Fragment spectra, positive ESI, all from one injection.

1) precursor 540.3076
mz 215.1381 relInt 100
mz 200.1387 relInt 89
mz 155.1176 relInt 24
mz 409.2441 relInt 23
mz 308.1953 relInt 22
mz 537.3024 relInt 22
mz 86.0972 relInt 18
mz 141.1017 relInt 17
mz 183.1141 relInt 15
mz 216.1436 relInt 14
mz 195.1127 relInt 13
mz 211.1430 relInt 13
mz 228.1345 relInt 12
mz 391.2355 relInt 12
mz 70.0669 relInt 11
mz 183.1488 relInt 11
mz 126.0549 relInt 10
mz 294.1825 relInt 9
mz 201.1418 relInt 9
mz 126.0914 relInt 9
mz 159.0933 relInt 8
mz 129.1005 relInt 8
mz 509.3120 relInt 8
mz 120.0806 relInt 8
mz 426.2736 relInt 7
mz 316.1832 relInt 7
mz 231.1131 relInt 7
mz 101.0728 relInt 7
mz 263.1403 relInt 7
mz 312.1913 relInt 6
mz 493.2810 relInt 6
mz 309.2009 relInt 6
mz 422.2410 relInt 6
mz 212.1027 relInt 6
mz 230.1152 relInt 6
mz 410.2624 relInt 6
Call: Best formula C24H42N7O5P as [M+H]+; not identified further. RT 4.0 min.
Fragment ions: 86.0972 = C5H12N+ | 120.0806 = C8H10N+ | 126.0549 = C6H8NO2+ | 183.1141 = C9H15N2O2+ | 312.1913 = C9H27N7O3P+

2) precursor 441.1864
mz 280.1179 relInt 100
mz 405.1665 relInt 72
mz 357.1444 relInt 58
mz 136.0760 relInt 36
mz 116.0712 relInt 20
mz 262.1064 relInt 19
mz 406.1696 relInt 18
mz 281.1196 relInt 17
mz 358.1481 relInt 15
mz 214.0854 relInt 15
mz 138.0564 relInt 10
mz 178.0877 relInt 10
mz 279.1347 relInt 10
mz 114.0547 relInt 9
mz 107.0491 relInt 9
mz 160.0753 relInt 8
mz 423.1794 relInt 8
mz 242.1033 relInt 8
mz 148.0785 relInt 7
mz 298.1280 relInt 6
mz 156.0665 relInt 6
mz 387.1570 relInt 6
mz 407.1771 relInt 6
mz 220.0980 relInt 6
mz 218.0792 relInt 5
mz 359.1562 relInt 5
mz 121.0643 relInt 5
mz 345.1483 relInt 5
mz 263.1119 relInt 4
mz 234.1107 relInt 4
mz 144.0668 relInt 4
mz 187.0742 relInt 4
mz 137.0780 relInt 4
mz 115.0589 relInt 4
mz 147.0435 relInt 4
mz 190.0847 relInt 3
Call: C20H29N2O9+; most likely C20H28N2O9 as [M+H]+. No structure assigned. Likely class: Carboxylic acids and derivatives. RT 0.6 min.
Ranked candidates for C20H28N2O9 [M+H]+: 0.07 O=C(CNC(Cc1ccc(O)cc1)C(=O)N1CCCC1C(=O)O)C(O)C(O)C(O)CO (in silico) | 0.06 O=C(O)C1CCCN1C(=O)C(Cc1ccc(O)cc1)NCC1(O)OC(CO)C(O)C1O (in silico) | 0.87 other
Fragment ions: 107.0491 = C7H7O+ | 114.0547 = C5H8NO2+ | 116.0712 = C5H10NO2+ | 121.0643 = C8H9O+ | 136.0760 = C8H10NO+ | 138.0564 = C7H8NO2+ | 156.0665 = C7H10NO3+ | 160.0753 = C10H10NO+ | 178.0877 = C10H12NO2+ | 220.0980 = C12H14NO3+ | 242.1033 = C11H16NO5+ | 279.1347 = C14H19N2O4+ | 280.1179 = C14H18NO5+ | 357.1444 = C19H21N2O5+ (loss of CH8O4) | 387.1570 = C20H23N2O6+ (loss of 3 H2O) | 405.1665 = C20H25N2O7+ (loss of 2 H2O) | 423.1794 = C20H27N2O8+ (loss of H2O)

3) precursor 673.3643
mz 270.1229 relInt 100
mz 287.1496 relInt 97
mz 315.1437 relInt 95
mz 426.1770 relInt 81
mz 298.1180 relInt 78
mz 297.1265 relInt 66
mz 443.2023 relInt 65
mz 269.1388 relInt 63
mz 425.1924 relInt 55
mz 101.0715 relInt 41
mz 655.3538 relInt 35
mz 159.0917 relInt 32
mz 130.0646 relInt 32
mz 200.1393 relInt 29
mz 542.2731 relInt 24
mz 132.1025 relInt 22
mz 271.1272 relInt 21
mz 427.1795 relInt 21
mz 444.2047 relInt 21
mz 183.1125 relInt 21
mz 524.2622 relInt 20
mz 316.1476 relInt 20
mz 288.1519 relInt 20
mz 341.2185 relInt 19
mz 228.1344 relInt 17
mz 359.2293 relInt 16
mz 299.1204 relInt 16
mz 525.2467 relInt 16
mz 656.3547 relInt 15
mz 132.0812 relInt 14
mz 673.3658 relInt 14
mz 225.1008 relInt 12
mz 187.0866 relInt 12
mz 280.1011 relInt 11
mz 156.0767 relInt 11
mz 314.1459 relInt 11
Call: C32H49N8O8+; most likely C32H48N8O8 as [M+H]+. No structure assigned. Likely class: Polypeptides. RT 4.1 min.
Ranked candidates for C32H48N8O8 [M+H]+: 0.12 CC(C)CC(NC(=O)C(NC(=O)C(CCC(N)=O)NC(=O)C(Cc1c[nH]c2ccccc12)NC(=O)C(N)CCC(N)=O)C(C)C)C(=O)O (in silico) | 0.88 other
Fragment ions: 101.0715 = C4H9N2O+ | 130.0646 = C9H8N+ | 132.0812 = C9H10N+ | 132.1025 = C6H14NO2+ | 156.0767 = C6H10N3O2+ | 159.0917 = C10H11N2+ | 183.1125 = C9H15N2O2+ | 187.0866 = C11H11N2O+ | 200.1393 = C9H18N3O2+ | 228.1344 = C10H18N3O3+ | 269.1388 = C14H21O5+ | 287.1496 = C14H23O6+ | 359.2293 = C16H31N4O5+ | 443.2023 = C16H27N8O7+ | 524.2622 = C26H34N7O5+ | 525.2467 = C26H33N6O6+ | 542.2731 = C26H36N7O6+ | 673.3658 = C32H49N8O8+ precursor

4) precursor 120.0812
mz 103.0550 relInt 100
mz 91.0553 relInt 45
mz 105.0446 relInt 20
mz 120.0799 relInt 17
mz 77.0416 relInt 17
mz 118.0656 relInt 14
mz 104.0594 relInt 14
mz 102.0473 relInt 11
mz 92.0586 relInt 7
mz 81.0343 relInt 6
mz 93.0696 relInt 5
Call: The ion is C8H10N+. RT 0.5 min.
Fragment ions: 91.0553 = C7H7+ (loss of CH3N) | 93.0696 = C7H9+ (loss of HCN) | 102.0473 = C8H6+• | 103.0550 = C8H7+ (loss of NH3) | 120.0799 = C8H10N+ precursor

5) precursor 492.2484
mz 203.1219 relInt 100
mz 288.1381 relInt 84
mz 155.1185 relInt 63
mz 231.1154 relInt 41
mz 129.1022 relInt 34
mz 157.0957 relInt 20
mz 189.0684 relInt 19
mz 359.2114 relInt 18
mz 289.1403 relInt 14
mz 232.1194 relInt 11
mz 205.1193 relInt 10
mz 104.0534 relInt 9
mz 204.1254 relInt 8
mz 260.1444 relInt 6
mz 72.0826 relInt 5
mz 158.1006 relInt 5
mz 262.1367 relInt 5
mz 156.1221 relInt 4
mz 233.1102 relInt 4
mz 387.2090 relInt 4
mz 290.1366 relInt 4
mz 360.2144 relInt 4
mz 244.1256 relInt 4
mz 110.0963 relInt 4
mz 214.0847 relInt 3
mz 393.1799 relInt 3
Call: C20H38N5O7S+; most likely C20H37N5O7S as [M+H]+. No structure assigned. Likely class: Polypeptides. RT 2.7 min.
Ranked candidates for C20H37N5O7S [M+H]+: 0.15 CSCCC(NC(=O)C(N)C(C)C)C(=O)NCC(=O)NC(C(=O)NC(CO)C(=O)O)C(C)C (in silico) | 0.85 other
Fragment ions: 104.0534 = C4H10NS+ | 129.1022 = C6H13N2O+ | 155.1185 = C8H15N2O+ | 203.1219 = C9H19N2OS+ | 205.1193 = C8H17N2O4+ | 288.1381 = C12H22N3O3S+ | 359.2114 = C16H31N4O3S+

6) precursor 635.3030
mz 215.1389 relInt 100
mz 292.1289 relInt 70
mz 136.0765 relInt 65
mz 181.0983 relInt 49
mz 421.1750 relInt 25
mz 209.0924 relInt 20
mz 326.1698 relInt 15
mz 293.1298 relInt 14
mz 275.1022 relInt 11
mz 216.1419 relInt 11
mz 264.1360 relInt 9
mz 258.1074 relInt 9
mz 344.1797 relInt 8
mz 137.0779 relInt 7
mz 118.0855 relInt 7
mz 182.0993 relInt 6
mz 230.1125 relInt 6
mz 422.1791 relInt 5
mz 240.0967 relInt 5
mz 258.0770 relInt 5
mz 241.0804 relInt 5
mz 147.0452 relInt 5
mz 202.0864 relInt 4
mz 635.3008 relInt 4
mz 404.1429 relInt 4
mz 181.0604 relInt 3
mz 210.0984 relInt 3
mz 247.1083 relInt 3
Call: C29H43N6O10+; most likely C29H42N6O10 as [M+H]+. No structure assigned. Likely class: Carboxylic acids and derivatives. RT 3.0 min.
Ranked candidates for C29H42N6O10 [M+H]+: 0.23 CC(C)C(NC(=O)C1CCCN1C(=O)C(CCC(=O)O)NC(=O)C(CCC(N)=O)NC(=O)C(N)Cc1ccc(O)cc1)C(=O)O (in silico) | 0.77 other
Fragment ions: 136.0765 = C8H10NO+ | 147.0452 = C9H7O2+ | 181.0983 = C9H13N2O2+ | 202.0864 = C12H12NO2+ | 209.0924 = C10H13N2O3+ | 215.1389 = C10H19N2O3+ | 264.1360 = C13H18N3O3+ | 344.1797 = C10H26N5O8+ | 635.3008 = C29H43N6O10+ precursor

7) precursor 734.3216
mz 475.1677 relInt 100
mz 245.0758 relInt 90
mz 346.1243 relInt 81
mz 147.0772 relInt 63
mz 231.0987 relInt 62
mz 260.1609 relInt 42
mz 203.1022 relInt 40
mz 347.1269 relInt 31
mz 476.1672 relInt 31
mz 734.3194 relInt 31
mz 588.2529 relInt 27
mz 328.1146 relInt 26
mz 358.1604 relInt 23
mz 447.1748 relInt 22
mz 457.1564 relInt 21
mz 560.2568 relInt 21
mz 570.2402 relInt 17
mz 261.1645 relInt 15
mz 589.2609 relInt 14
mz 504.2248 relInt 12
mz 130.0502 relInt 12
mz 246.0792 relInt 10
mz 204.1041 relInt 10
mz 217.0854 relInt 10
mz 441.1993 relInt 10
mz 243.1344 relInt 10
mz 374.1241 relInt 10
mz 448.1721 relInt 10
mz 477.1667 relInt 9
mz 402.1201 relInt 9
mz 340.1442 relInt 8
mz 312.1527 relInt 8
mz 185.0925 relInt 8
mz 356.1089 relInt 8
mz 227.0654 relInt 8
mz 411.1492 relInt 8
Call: C29H48N7O15+; most likely C29H47N7O15 as [M+H]+. No structure assigned. RT 1.0 min.
Fragment ions: 130.0502 = C5H8NO3+ | 147.0772 = C5H11N2O3+ | 185.0925 = C8H13N2O3+ | 217.0854 = C11H11N3O2+• | 243.1344 = C11H19N2O4+ | 260.1609 = C11H22N3O4+ | 312.1527 = C9H22N5O7+ | 374.1241 = C19H20NO7+ | 447.1748 = C17H27N4O10+ | 448.1721 = C21H26N3O8+ | 588.2529 = C24H38N5O12+ | 734.3194 = C29H48N7O15+ precursor

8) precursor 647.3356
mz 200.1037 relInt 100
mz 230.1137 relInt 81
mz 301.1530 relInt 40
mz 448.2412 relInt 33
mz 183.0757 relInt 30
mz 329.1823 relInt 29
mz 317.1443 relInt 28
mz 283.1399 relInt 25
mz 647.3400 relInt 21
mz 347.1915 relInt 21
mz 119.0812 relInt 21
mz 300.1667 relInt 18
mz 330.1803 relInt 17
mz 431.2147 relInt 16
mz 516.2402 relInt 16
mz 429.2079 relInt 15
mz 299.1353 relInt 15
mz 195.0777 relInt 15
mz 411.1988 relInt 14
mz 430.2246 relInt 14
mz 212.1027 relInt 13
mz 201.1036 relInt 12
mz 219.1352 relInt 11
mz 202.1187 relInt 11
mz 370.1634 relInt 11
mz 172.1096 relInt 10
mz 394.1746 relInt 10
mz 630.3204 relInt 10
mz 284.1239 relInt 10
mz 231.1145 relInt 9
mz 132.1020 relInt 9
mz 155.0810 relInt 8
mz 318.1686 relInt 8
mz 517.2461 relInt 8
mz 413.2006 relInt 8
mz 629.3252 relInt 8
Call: C26H47N8O11+; most likely C26H46N8O11 as [M+H]+. No structure assigned. Likely class: Carboxylic acids and derivatives. RT 1.1 min.
Ranked candidates for C26H46N8O11 [M+H]+: 0.19 CC(C)CC(NC(=O)C(CO)NC(=O)C(CCC(N)=O)NC(=O)C(NC(=O)C(CCC(N)=O)NC(=O)C(C)N)C(C)O)C(=O)O (in silico) | 0.81 other
Fragment ions: 119.0812 = C4H11N2O2+ | 132.1020 = C6H14NO2+ | 183.0757 = C6H9N5O2+• | 195.0777 = C9H11N2O3+ | 200.1037 = C8H14N3O3+ | 201.1036 = C12H13N2O+ | 202.1187 = C8H16N3O3+ | 230.1137 = C9H16N3O4+ | 317.1443 = C11H25O10+ | 347.1915 = C12H25N7O5+• | 394.1746 = C17H24N5O6+ | 413.2006 = C13H29N6O9+ | 431.2147 = C18H31N4O8+ | 448.2412 = C18H34N5O8+ | 629.3252 = C26H45N8O10+ (loss of H2O) | 647.3400 = C26H47N8O11+ precursor

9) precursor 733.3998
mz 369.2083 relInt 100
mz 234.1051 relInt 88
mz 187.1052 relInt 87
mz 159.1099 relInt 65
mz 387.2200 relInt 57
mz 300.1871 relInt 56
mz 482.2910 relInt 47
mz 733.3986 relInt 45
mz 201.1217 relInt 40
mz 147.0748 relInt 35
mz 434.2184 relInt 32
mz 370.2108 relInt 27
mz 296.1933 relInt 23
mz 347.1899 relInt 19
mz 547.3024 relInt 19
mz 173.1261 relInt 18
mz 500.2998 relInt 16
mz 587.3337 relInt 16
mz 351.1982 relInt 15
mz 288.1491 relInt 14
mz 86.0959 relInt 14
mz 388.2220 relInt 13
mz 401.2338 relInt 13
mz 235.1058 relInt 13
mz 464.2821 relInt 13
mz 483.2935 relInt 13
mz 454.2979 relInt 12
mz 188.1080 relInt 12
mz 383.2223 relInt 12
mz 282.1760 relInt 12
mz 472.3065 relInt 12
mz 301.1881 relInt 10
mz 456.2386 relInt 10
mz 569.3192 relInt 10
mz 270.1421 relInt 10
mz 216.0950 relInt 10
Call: Best formula C42H49FN8O3 as [M+H]+; not identified further. RT 3.7 min.
Fragment ions: 86.0959 = C5H12N+ | 234.1051 = C12H13FN3O+ | 282.1760 = C15H23FN2O2+• | 288.1491 = C19H18N3+ | 296.1933 = C21H25F+• | 300.1871 = C18H23FN3+ | 347.1899 = C18H24FN4O2+ | 383.2223 = C17H28FN6O3+ | 401.2338 = C25H29N4O+ | 500.2998 = C33H39FNO2+ | 733.3986 = C42H50FN8O3+ precursor

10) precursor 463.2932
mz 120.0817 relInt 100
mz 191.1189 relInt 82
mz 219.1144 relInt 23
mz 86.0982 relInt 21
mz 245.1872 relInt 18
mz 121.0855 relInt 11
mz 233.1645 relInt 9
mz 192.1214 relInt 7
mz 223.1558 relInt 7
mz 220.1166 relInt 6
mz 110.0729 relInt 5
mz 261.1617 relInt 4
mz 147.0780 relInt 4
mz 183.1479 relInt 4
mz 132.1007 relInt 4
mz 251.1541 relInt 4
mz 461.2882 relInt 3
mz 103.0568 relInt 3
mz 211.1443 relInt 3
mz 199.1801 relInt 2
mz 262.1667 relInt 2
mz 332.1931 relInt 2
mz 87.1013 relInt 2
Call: C24H39N4O5+; most likely C24H38N4O5 as [M+H]+. No structure assigned. Likely class: Polypeptides. RT 4.4 min.
Ranked candidates for C24H38N4O5 [M+H]+: 0.09 CC(C)CC(NC(=O)C(CC(C)C)NC(=O)C(Cc1ccccc1)NC(=O)C(C)N)C(=O)O (in silico) | 0.03 CCC(C)C(NC(=O)C(CC(C)C)NC(=O)C(Cc1ccccc1)NC(=O)C(C)N)C(=O)O (in silico) | 0.88 other
Fragment ions: 120.0817 = C8H10N+ | 191.1189 = C11H15N2O+ | 219.1144 = C12H15N2O2+ | 245.1872 = C12H25N2O3+ | 261.1617 = C15H21N2O2+

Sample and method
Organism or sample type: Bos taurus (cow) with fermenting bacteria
Mass spectrometer: maXis
Preparation in this study: Ethanol-water extraction (FoodOmics protocol); C18 reverse-phase UHPLC, Bruker maXis Impact HD, ESI positive, MS and MS/MS; sulfadimethoxine internal standard.
Extract: ethanol-water (19:1)
Material: yogurt
Method: C18 reverse phase, positive ESI, maXis Impact
Brand: Sun Valley Dairy
Title: Sytem wide MS class 2018 Food group 4 milk yogurt
MassIVE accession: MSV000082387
